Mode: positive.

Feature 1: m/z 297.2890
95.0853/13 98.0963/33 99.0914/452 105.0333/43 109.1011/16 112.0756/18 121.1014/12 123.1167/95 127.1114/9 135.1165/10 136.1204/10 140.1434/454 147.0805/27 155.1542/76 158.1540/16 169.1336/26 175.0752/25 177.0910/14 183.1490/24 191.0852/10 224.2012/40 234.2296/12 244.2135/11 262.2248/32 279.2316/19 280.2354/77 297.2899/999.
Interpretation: Likely formula C18H36N2O ([M+H]+, ion C18H37N2O+). Retention time: 567 s.
Structure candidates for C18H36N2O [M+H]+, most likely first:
- N-(2,2,6,6-tetramethylpiperidin-4-yl)nonanamide, CCCCCCCCC(=O)NC1CC(C)(C)NC(C)(C)C1: 0.16
- CC1(C)CC(OC2CC(C)(C)NC(C)(C)C2)CC(C)(C)N1: 0.14
- CC1(C)CCCC(C)(C)N1N1C(C)(C)CC(O)CC1(C)C: 0.10
- none of these: 0.60

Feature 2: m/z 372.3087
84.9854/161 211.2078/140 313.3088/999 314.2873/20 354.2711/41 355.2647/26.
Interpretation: Ion formula C21H42NO4+; adduct and structure open. Retention time: 795 s.

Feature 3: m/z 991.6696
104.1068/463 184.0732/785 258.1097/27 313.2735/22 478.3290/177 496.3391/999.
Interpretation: Ion formula C48H101N2O14P2+; adduct and structure open. Retention time: 1127 s.

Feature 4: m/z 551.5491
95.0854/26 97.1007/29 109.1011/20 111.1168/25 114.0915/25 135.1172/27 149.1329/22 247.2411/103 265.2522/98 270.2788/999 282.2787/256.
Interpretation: Ion formula C35H71N2O2+; adduct and structure open. Retention time: 1562 s.

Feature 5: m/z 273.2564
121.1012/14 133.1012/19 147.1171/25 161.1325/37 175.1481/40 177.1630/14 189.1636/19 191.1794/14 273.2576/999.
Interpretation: Ion formula C20H33+; adduct and structure open. Retention time: 1570 s.

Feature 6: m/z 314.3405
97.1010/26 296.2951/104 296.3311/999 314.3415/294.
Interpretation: Likely formula C20H43NO ([M+H]+, ion C20H44NO+). Retention time: 1634 s.
Structure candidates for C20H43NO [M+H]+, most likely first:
- Paecilaminol, CCC(C)CC(C)CCCCCCCCCCC(O)C(C)N: 0.30
- 18-(dimethylamino)octadecan-7-ol, CCCCCCC(O)CCCCCCCCCCCN(C)C: 0.05
- 20-aminoicosan-1-ol, NCCCCCCCCCCCCCCCCCCCCO: 0.05
- none of these: 0.60

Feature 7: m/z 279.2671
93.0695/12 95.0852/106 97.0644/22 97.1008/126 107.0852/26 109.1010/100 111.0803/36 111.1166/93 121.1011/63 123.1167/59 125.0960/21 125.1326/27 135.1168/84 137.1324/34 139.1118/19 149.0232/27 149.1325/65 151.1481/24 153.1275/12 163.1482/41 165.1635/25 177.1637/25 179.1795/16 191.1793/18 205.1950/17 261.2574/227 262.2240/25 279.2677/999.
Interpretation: Ion formula C19H35O+; adduct and structure open. Retention time: 1682 s.

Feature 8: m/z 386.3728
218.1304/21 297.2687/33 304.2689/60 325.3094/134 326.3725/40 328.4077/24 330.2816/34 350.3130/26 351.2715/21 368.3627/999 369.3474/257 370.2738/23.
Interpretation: Ion formula C22H48N3O2+; adduct and structure open. Retention time: 1692 s.

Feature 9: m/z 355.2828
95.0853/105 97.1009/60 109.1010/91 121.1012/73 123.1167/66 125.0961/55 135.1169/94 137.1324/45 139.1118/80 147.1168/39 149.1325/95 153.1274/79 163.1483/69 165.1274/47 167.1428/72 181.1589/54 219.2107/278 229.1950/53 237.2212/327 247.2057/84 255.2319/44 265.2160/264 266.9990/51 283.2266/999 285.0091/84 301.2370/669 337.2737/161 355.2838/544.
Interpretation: Ion formula C21H39O4+; adduct and structure open. Retention time: 1694 s.
Structure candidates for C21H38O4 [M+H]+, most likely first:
- 1,6-dioxacyclotricosane-7,23-dione, O=C1CCCCCCCCCCCCCCCC(=O)OCCCCO1: 0.25
- none of these: 0.75

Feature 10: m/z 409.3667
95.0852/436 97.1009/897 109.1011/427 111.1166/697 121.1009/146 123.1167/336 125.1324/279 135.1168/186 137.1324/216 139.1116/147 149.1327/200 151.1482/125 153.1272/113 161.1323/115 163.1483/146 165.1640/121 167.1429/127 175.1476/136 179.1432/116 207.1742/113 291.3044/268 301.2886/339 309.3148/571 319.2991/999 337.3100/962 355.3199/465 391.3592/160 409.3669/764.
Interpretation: Ion formula C26H49O3+; adduct and structure open. Retention time: 1780 s.

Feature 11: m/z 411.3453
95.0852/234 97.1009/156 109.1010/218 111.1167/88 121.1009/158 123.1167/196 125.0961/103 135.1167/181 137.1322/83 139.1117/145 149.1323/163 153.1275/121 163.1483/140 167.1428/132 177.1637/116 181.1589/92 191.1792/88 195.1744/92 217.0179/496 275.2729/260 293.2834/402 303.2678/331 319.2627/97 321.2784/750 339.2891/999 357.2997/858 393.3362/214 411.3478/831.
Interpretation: Best ion formula, uncertain: C25H47O4+. Retention time: 2619 s.

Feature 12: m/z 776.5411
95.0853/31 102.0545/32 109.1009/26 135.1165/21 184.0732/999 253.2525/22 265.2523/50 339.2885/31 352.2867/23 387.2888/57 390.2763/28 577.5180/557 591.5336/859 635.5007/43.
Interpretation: phosphatidylserine; PS 35:1; C41H78NO10P; [M+H]+. Sum composition; the individual chains are not resolved. Retention time: 3122 s.

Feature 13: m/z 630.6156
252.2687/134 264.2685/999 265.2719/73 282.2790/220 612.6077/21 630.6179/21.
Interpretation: Ion formula C42H80NO2+; adduct and structure open. Retention time: 3825 s.

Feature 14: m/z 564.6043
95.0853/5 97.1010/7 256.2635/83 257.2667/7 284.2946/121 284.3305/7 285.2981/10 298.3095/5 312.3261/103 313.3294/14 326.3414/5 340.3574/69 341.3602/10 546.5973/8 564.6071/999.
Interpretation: Likely formula C38H77NO ([M+H]+, ion C38H78NO+). Retention time: 4015 s.
Structure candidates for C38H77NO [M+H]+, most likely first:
- N-octadecylicosanamide, CCCCCCCCCCCCCCCCCCCC(=O)NCCCCCCCCCCCCCCCCCC: 0.28
- CCCCCCCCCCCCCCCCCCCCNC(=O)CCCCCCCCCCCCCCCCC (in silico): 0.08
- N-docosylhexadecanamide, CCCCCCCCCCCCCCCCCCCCCCNC(=O)CCCCCCCCCCCCCCC: 0.07
- none of these: 0.57

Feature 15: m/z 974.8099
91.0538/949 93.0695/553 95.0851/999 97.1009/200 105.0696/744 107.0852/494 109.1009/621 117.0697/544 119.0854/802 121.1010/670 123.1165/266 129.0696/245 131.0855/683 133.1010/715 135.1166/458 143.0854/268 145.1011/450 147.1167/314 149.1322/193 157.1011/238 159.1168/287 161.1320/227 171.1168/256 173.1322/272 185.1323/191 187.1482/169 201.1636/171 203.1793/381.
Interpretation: Best ion formula, uncertain: C63H108NO6+. Retention time: 4220 s.

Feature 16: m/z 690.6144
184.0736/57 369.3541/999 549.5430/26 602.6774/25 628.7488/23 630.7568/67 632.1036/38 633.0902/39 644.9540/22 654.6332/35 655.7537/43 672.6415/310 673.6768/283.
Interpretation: Lipid: CE 20:4 (C47H76O2, [M+NH4]+). The chain is known only by its carbons and double bonds. Retention time: 4333 s.

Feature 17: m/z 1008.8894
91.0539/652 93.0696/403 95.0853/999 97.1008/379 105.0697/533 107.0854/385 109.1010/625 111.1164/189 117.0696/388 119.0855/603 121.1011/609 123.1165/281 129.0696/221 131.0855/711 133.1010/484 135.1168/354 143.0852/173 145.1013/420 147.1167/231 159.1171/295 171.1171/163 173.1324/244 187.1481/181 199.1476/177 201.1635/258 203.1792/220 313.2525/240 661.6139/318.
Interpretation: Likely formula C65H114O6 ([M+NH4]+, ion C65H118NO6+). Retention time: 4352 s.

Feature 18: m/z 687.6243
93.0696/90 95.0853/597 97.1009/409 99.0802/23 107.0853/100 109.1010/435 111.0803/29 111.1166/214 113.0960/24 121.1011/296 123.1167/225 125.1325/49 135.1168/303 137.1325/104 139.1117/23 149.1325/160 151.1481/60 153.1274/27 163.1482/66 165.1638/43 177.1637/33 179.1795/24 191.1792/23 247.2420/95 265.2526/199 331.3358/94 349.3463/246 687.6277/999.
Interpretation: Best ion formula, uncertain: C45H83O4+. Retention time: 4391 s.

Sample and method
Organism: Homo sapiens
Mass spectrometer: LTQ Orbitrap Velos
Preparation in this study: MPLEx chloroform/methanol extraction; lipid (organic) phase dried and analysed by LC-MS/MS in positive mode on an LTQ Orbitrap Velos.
Time: 7 hours
Material: Calu-3 2B4 cells
Method: lipidomics, positive mode
Treatment: MERS-CoV delta35 mutant infection
Title: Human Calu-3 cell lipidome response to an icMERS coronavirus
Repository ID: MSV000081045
